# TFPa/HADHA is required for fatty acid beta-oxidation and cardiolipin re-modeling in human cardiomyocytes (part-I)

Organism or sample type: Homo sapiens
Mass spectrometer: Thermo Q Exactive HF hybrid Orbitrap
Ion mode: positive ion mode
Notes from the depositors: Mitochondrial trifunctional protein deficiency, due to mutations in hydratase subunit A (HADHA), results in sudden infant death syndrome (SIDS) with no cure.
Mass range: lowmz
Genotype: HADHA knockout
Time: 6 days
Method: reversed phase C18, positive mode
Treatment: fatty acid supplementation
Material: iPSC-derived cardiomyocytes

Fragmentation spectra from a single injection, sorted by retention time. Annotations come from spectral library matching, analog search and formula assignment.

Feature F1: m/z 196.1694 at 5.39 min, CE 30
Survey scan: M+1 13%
'81.0698' '1' C6H9+; '84.0446' '1' C4H6NO+; '95.0854' '1' C7H11+; '196.1695' '100' C12H22NO+ precursor
What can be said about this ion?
Ion formula C12H22NO+; adduct and structure open.

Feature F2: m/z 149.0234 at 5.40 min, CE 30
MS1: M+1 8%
'93.0335' '3' C6H5O+ (loss of C2O2); '111.0439' '2'; '121.0283' '20' C7H5O2+ (loss of CO); '121.0393' '4'; '149.0233' '100' C8H5O3+ precursor
What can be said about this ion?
Ion formula C8H5O3+; adduct and structure open.

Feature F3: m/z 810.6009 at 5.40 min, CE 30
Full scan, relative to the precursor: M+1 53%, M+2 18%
'86.0964' '9' C5H12N+; '124.9997' '5' C2H6O4P+; '184.0731' '100' C5H15NO4P+; '810.5995' '6' C46H85NO8P+ precursor
What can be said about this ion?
C46H85NO8P+; most likely C46H84NO8P as [M+H]+. No structure assigned.

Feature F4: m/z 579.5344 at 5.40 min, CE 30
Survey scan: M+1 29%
'71.0855' '23' C5H11+; '81.0698' '15' C6H9+; '83.0855' '12' C6H11+; '85.1011' '20' C6H13+; '95.0855' '24' C7H11+
'97.1011' '11' C7H13+; '109.1011' '14' C8H13+; '123.1167' '7' C9H15+; '253.2522' '10' C17H33O+; '579.5338' '100' C37H71O4+ precursor
Which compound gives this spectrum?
Ion formula C37H71O4+; adduct and structure open.

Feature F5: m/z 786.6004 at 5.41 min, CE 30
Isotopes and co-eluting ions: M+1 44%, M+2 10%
'86.0964' '10' C5H12N+; '124.9998' '5' C2H6O4P+; '184.0732' '100' C5H15NO4P+; '786.6002' '6' C44H85NO8P+ precursor
Identity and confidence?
Ion formula C44H85NO8P+; adduct and structure open.

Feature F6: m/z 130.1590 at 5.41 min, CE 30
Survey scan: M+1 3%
'74.0965' '9' C4H12N+ (loss of C4H8); '88.1121' '44' C5H14N+ (loss of C3H6); '130.1590' '100' C8H20N+ precursor
Which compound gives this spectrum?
Ion formula C8H20N+; adduct and structure open.

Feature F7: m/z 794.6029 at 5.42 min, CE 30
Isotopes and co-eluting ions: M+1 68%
'86.0964' '9' C5H12N+; '124.9998' '5' C2H6O4P+; '184.0732' '100' C5H15NO4P+; '653.5446' '4'; '794.6086' '5' C46H85NO7P+ precursor
What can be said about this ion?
Lipid: PC O-38:5 (C46H84NO7P, [M+H]+).

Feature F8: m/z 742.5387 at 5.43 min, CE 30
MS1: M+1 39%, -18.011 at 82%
'71.0856' '9' C5H11+; '81.0698' '12' C6H9+; '85.1012' '8' C6H13+; '93.0699' '10' C7H9+; '95.0855' '15' C7H11+
'109.1012' '7' C8H13+; '121.1012' '7' C9H13+; '184.0732' '13' C5H15NO4P+; '313.2733' '39' C19H37O3+; '601.5184' '100' C39H69O4+
Best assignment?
Ion formula C41H77NO8P+; adduct and structure open.

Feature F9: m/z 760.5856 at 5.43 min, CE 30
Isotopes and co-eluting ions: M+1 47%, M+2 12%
'86.0964' '9' C5H12N+; '124.9999' '4' C2H6O4P+; '184.0733' '100' C5H15NO4P+; '760.5844' '7' C42H83NO8P+ precursor
What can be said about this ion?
C42H83NO8P+; most likely C42H82NO8P as [M+H]+. No structure assigned.

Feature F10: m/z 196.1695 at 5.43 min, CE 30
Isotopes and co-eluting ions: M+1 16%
'84.0443' '1' C4H6NO+; '95.0854' '1' C7H11+; '196.1695' '100' C12H22NO+ precursor
Identity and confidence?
Ion formula C12H22NO+; adduct and structure open.

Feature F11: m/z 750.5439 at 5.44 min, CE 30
'79.0543' '17' C6H7+; '81.0699' '24' C6H9+; '91.0542' '21' C7H7+; '93.0699' '17' C7H9+; '95.0855' '20' C7H11+
'105.0699' '14' C8H9+; '119.0855' '17' C9H11+; '292.2998' '13' C20H38N+; '361.2734' '100' C23H37O3+; '390.2765' '42' C20H41NO4P+
Which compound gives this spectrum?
Lipid PE O-38:6 (C43H76NO7P, [M+H]+), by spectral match. Sum composition; the individual chains are not resolved.

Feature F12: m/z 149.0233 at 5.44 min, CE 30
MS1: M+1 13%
'93.0335' '3' C6H5O+ (loss of C2O2); '111.0438' '2'; '121.0283' '21' C7H5O2+ (loss of CO); '121.0393' '5'; '149.0233' '100' C8H5O3+ precursor
Annotation?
Ion formula C8H5O3+; adduct and structure open.

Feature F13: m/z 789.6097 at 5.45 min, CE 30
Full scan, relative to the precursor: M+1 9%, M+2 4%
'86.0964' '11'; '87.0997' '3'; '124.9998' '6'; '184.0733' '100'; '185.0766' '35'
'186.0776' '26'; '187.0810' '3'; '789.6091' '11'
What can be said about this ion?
Unknown.

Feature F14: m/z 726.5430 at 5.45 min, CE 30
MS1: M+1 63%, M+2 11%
'81.0699' '15' C6H9+; '83.0855' '7' C6H11+; '93.0699' '5' C7H9+; '95.0855' '15' C7H11+; '109.1012' '8' C8H13+
'292.2997' '7' C20H38N+; '337.2734' '100' C21H37O3+; '339.2895' '5' C21H39O3+; '390.2763' '27' C20H41NO4P+; '585.5240' '7' C39H69O3+
Identity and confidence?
C41H77NO7P+; most likely C41H76NO7P as [M+H]+. No structure assigned.

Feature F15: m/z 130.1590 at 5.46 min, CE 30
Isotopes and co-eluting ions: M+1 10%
'74.0964' '9' C4H12N+ (loss of C4H8); '86.0965' '1'; '88.1121' '51' C5H14N+ (loss of C3H6); '130.1590' '100' C8H20N+ precursor
Best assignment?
Ion formula C8H20N+; adduct and structure open. Class: Organonitrogen compounds.

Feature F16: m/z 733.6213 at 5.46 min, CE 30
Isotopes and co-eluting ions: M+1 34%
'86.0964' '7' C5H12N+; '124.9998' '4'; '184.0733' '100' C5H15NO4P+; '733.6201' '2' C41H86N2O6P+ precursor
Annotation?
Level 3: SM 36:0;O2 | C41H85N2O6P | [M+H]+.

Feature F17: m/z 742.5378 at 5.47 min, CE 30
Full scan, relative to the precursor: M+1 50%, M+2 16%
'71.0855' '10' C5H11+; '81.0699' '13' C6H9+; '83.0855' '8' C6H11+; '93.0699' '12' C7H9+; '95.0855' '17' C7H11+
'107.0855' '8' C8H11+; '109.1012' '9' C8H13+; '184.0733' '12' C5H15NO4P+; '313.2734' '42' C19H37O3+; '601.5186' '100' C39H69O4+
Annotation?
Ion formula C41H77NO8P+; adduct and structure open. Class: Glycerophospholipids.

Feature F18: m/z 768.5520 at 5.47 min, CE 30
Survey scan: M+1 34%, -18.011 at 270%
'71.0856' '10' C5H11+; '81.0699' '13' C6H9+; '83.0855' '7' C6H11+; '85.1012' '8' C6H13+; '95.0856' '15' C7H11+
'109.1012' '8' C8H13+; '184.0733' '34' C5H15NO4P+; '339.2893' '8' C21H39O3+; '579.5342' '57' C37H71O4+; '627.5342' '100' C41H71O4+
Best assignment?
Ion formula C43H79NO8P+; adduct and structure open.

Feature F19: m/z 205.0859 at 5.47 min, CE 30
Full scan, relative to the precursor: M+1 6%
'121.0286' '2'; '149.0233' '100' C8H5O3+ (loss of C4H8)
Annotation?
Ion formula C12H13O3+; adduct and structure open.

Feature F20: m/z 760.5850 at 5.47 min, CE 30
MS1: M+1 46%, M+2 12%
'86.0964' '9' C5H12N+; '124.9998' '4' C2H6O4P+; '184.0732' '100' C5H15NO4P+; '760.5844' '7' C42H83NO8P+ precursor
Best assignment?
C42H83NO8P+; most likely C42H82NO8P as [M+H]+. No structure assigned.

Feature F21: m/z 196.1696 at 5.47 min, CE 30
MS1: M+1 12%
'81.0698' '1' C6H9+; '84.0443' '1' C4H6NO+; '95.0853' '1' C7H11+; '196.1695' '100' C12H22NO+ precursor
Annotation?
Ion formula C12H22NO+; adduct and structure open.

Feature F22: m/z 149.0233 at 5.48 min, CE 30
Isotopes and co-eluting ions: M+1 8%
'93.0337' '3' C6H5O+ (loss of C2O2); '111.0442' '1'; '121.0285' '21' C7H5O2+ (loss of CO); '121.0392' '3'; '149.0233' '100' C8H5O3+ precursor
Which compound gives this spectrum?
Ion formula C8H5O3+; adduct and structure open.

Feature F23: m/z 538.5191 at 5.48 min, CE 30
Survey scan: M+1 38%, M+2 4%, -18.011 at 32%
'252.2685' '9' C17H34N+; '264.2684' '100' C18H34N+; '282.2789' '13' C18H36NO+; '502.4974' '2'; '520.5078' '11' C34H66NO2+ (loss of H2O)
Annotation?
ceramide; Cer 18:1;O2/16:0; C34H67NO3; [M+H]+. Double-bond positions are not determined.

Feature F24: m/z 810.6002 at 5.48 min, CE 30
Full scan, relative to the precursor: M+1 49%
'86.0964' '10' C5H12N+; '124.9997' '5' C2H6O4P+; '184.0732' '100' C5H15NO4P+; '810.6005' '8' C46H85NO8P+ precursor
Which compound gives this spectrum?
C46H85NO8P+; most likely C46H84NO8P as [M+H]+. No structure assigned.

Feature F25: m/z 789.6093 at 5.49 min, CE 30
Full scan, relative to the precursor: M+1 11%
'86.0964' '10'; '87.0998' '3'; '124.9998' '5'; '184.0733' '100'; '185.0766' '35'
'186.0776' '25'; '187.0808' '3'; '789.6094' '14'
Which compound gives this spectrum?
No annotation.

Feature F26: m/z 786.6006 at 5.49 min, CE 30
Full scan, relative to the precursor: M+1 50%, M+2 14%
'86.0964' '9' C5H12N+; '124.9997' '4' C2H6O4P+; '184.0731' '100' C5H15NO4P+; '786.6000' '9' C44H85NO8P+ precursor
Identity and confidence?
Ion formula C44H85NO8P+; adduct and structure open. Class: Glycerophospholipids.

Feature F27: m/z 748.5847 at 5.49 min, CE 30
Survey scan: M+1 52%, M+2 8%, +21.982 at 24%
'86.0964' '8' C5H12N+; '124.9998' '4' C2H6O4P+; '184.0732' '100' C5H15NO4P+; '748.5843' '8' C41H83NO8P+ precursor
What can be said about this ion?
C41H83NO8P+; most likely C41H82NO8P as [M+H]+. No structure assigned.

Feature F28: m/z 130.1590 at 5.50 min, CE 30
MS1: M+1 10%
'74.0964' '10' C4H12N+ (loss of C4H8); '86.0968' '2' C5H12N+ (loss of C3H8); '88.1121' '48' C5H14N+ (loss of C3H6); '130.1590' '100' C8H20N+ precursor
Annotation?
Ion formula C8H20N+; adduct and structure open. Class: Organonitrogen compounds.

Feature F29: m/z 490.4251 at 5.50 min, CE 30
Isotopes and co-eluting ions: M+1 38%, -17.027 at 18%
'71.0855' '3' C5H11+; '83.0855' '5' C6H11+; '97.1012' '5' C7H13+; '111.1166' '4' C8H15+; '147.0800' '4' C10H11O+
'149.0961' '5' C10H13O+; '165.0909' '18' C10H13O2+; '207.1015' '100' C12H15O3+; '431.3884' '4' C29H51O2+ (loss of C2H5NO); '473.3986' '26'
Identity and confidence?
Formula C31H52O3, ion [M+NH4]+. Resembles alpha-TOCHOPHERYL ACETATE (CC(=O)Oc1c(C)c(C)c2c(c1C)CCC(C)(CCCC(C)CCCC(C)CCCC(C)C)O2) but not peak for peak; possibly an isomer. Branching and double-bond position are not determined by this spectrum.

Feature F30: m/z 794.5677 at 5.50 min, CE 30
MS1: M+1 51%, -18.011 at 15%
'81.0699' '5' C6H9+; '83.0854' '3'; '86.0964' '8' C5H12N+; '91.0542' '4'; '93.0699' '3'
'95.0856' '5' C7H11+; '124.9999' '4' C2H6O4P+; '184.0732' '100' C5H15NO4P+; '605.5487' '4'; '653.5498' '40' C43H73O4+
Best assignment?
Ion formula C45H81NO8P+; adduct and structure open. Class: Glycerophospholipids.
